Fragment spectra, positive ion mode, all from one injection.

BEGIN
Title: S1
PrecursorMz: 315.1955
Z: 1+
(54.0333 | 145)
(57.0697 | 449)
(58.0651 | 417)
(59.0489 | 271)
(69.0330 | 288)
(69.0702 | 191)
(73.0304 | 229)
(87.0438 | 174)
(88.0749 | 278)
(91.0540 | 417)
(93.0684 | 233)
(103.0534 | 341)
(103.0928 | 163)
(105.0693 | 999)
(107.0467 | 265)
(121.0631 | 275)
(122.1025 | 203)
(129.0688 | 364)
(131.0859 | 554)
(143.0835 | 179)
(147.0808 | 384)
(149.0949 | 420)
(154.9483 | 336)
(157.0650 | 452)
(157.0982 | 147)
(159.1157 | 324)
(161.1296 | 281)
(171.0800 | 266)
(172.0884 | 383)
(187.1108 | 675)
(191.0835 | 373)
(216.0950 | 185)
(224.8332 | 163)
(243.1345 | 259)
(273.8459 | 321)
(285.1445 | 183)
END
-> The ion is C20H27O3+. Retention 4.4 min.
Annotated peaks: m/z 57.0697 C4H9+; m/z 59.0489 C3H7O+; m/z 69.0330 C4H5O+; m/z 69.0702 C5H9+; m/z 87.0438 C4H7O2+; m/z 91.0540 C7H7+; m/z 103.0534 C8H7+; m/z 105.0693 C8H9+; m/z 129.0688 C10H9+; m/z 131.0859 C10H11+; m/z 147.0808 C10H11O+; m/z 157.0650 C11H9O+; m/z 171.0800 C12H11O+; m/z 172.0884 C12H12O+•; m/z 187.1108 C13H15O+

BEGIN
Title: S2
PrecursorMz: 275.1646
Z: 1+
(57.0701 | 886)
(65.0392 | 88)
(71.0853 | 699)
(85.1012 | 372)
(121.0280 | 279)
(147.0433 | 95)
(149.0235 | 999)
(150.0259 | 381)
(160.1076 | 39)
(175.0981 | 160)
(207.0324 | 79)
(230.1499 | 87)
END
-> The ion is C17H23O3+. Retention 9.8 min.
Annotated peaks: m/z 57.0701 C4H9+; m/z 65.0392 C5H5+; m/z 71.0853 C5H11+; m/z 85.1012 C6H13+; m/z 121.0280 C7H5O2+; m/z 147.0433 C9H7O2+; m/z 149.0235 C8H5O3+

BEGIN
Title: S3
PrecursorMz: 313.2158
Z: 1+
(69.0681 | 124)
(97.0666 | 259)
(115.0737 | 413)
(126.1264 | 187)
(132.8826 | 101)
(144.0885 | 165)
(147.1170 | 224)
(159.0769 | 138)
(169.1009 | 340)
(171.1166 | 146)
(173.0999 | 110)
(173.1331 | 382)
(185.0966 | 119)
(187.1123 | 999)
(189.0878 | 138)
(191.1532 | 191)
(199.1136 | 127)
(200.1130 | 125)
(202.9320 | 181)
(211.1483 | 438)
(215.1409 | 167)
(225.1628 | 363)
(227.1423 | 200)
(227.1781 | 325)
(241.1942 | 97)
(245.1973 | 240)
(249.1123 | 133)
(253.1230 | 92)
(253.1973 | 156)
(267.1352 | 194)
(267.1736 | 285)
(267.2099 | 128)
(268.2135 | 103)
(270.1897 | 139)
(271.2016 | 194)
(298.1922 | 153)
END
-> The ion is C21H29O2+. Retention 2.6 min.
Annotated peaks: m/z 147.1170 C11H15+; m/z 169.1009 C13H13+; m/z 171.1166 C13H15+; m/z 173.1331 C13H17+; m/z 185.0966 C13H13O+; m/z 187.1123 C13H15O+; m/z 211.1483 C16H19+; m/z 225.1628 C17H21+; m/z 227.1423 C16H19O+; m/z 227.1781 C17H23+; m/z 241.1942 C18H25+; m/z 267.1736 C19H23O+; m/z 267.2099 C20H27+; m/z 298.1922 C20H26O2+•

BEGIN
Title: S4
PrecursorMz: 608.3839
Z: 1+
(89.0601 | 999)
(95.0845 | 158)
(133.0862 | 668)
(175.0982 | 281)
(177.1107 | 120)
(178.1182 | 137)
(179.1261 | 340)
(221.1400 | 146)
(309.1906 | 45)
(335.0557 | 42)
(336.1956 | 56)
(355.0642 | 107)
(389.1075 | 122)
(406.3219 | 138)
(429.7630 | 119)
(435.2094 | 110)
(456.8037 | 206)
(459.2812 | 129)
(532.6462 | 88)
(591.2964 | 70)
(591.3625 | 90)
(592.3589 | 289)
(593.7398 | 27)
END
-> The ion is C26H58NO14+. Retention 1.4 min.
Annotated peaks: m/z 89.0601 C4H9O2+; m/z 95.0845 C7H11+; m/z 133.0862 C6H13O3+; m/z 175.0982 C11H13NO+•; m/z 221.1400 C13H19NO2+•; m/z 309.1906 C14H29O7+; m/z 435.2094 C16H35O13+; m/z 459.2812 C20H43O11+

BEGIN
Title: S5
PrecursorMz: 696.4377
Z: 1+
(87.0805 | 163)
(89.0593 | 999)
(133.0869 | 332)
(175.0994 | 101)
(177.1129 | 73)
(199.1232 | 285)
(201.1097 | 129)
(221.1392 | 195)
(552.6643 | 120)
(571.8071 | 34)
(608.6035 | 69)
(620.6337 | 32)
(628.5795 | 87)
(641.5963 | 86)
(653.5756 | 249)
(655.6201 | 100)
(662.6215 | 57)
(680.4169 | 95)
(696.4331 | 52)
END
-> Best structure, with high confidence: HO-PEG15-OH, OCCOCCOCCOCCOCCOCCOCCOCCOCCOCCOCCOCCOCCOCCOCCO (C30H62O16, [M+NH4]+). Retention 15.2 min.
Ranked candidates for C30H62O16 [M+NH4]+: HO-PEG15-OH, OCCOCCOCCOCCOCCOCCOCCOCCOCCOCCOCCOCCOCCOCCOCCO, p=100%; not listed, p=0%
Annotated peaks: m/z 87.0805 C5H11O+; m/z 89.0593 C4H9O2+ (piece *CCOCCO); m/z 175.0994 C11H13NO+•; m/z 177.1129 C8H17O4+ (piece *CCOCCOCCOCCO); m/z 221.1392 C10H21O5+ (piece *CCOCCOCCOCCOCCO); m/z 696.4331 C30H66NO16+ precursor

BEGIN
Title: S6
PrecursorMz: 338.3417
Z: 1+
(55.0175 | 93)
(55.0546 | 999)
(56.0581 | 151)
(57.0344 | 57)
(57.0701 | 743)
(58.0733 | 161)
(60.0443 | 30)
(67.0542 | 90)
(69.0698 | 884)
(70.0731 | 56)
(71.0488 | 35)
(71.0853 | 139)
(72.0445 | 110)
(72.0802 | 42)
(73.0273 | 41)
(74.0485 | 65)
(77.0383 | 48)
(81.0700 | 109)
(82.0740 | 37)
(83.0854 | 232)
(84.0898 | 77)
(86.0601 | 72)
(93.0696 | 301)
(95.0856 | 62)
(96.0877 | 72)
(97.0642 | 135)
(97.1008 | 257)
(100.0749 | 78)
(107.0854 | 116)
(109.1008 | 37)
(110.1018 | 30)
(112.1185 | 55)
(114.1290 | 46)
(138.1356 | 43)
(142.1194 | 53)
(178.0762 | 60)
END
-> Likely formula C22H43NO ([M+H]+, ion C22H44NO+). Class: Fatty Acyls. Retention 8.8 min.
Annotated peaks: m/z 55.0175 C3H3O+; m/z 55.0546 C4H7+; m/z 57.0344 C3H5O+; m/z 57.0701 C4H9+; m/z 67.0542 C5H7+; m/z 69.0698 C5H9+; m/z 71.0853 C5H11+; m/z 72.0445 C3H6NO+; m/z 72.0802 C4H10N+; m/z 77.0383 C6H5+; m/z 81.0700 C6H9+; m/z 83.0854 C6H11+; m/z 86.0601 C4H8NO+; m/z 93.0696 C7H9+; m/z 95.0856 C7H11+; m/z 97.0642 C6H9O+; m/z 97.1008 C7H13+; m/z 100.0749 C5H10NO+; m/z 107.0854 C8H11+

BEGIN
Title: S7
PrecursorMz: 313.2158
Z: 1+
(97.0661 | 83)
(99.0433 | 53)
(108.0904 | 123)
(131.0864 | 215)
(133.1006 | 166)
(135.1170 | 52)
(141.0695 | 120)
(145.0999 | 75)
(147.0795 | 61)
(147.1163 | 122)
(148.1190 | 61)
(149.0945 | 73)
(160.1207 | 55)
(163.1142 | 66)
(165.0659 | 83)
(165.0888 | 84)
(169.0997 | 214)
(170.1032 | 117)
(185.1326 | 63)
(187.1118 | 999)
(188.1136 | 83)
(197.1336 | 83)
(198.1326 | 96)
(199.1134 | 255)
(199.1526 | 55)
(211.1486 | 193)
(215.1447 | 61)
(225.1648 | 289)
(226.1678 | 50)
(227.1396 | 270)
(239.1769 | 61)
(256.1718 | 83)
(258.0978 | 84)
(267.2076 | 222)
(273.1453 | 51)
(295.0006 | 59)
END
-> The ion is C21H29O2+. Retention 3.7 min.
Annotated peaks: m/z 99.0433 C5H7O2+; m/z 131.0864 C10H11+; m/z 133.1006 C10H13+; m/z 135.1170 C10H15+; m/z 141.0695 C11H9+; m/z 147.0795 C10H11O+; m/z 147.1163 C11H15+; m/z 185.1326 C14H17+; m/z 187.1118 C13H15O+; m/z 211.1486 C16H19+; m/z 225.1648 C17H21+

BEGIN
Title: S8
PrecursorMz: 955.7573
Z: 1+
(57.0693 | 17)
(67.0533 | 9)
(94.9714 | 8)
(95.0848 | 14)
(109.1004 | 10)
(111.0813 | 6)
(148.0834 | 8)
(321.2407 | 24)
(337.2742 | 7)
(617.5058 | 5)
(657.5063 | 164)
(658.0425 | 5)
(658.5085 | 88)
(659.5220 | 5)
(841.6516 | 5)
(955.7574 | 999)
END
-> Likely formula C57H104O9 ([M+Na]+, ion C57H104NaO9+). Class: Glycerolipids. Retention 12.5 min.
Annotated peaks: m/z 57.0693 C4H9+; m/z 67.0533 C5H7+; m/z 95.0848 C7H11+; m/z 109.1004 C8H13+; m/z 337.2742 C21H37O3+; m/z 955.7574 C57H104NaO9+ precursor

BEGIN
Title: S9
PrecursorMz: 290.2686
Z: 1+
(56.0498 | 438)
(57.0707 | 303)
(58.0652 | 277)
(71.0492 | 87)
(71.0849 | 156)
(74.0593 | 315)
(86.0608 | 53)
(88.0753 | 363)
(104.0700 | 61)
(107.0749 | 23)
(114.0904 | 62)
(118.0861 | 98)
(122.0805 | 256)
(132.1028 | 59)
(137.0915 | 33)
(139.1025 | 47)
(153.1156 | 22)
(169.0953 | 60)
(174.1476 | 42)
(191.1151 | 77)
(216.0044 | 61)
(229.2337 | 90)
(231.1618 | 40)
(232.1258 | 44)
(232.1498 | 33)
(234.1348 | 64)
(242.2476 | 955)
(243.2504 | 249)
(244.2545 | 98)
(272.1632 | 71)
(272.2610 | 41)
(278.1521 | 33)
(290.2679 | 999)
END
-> The ion is C16H36NO3+. Retention 14.2 min.
Annotated peaks: m/z 56.0498 C3H6N+; m/z 57.0707 C4H9+; m/z 58.0652 C3H8N+; m/z 71.0492 C4H7O+; m/z 71.0849 C5H11+; m/z 74.0593 C3H8NO+; m/z 86.0608 C4H8NO+; m/z 88.0753 C4H10NO+; m/z 104.0700 C4H10NO2+; m/z 114.0904 C6H12NO+; m/z 118.0861 C5H12NO2+; m/z 122.0805 C4H12NO3+; m/z 242.2476 C15H32NO+; m/z 290.2679 C16H36NO3+ precursor

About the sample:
Organism or sample type: Tunicata
Instrument: 6545 Q-TOF LC/MS
Preparation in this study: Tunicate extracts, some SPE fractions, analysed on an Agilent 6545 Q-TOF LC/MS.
Method: Agilent 6545 Q-TOF LC/MS
Material: tunicate
Dataset: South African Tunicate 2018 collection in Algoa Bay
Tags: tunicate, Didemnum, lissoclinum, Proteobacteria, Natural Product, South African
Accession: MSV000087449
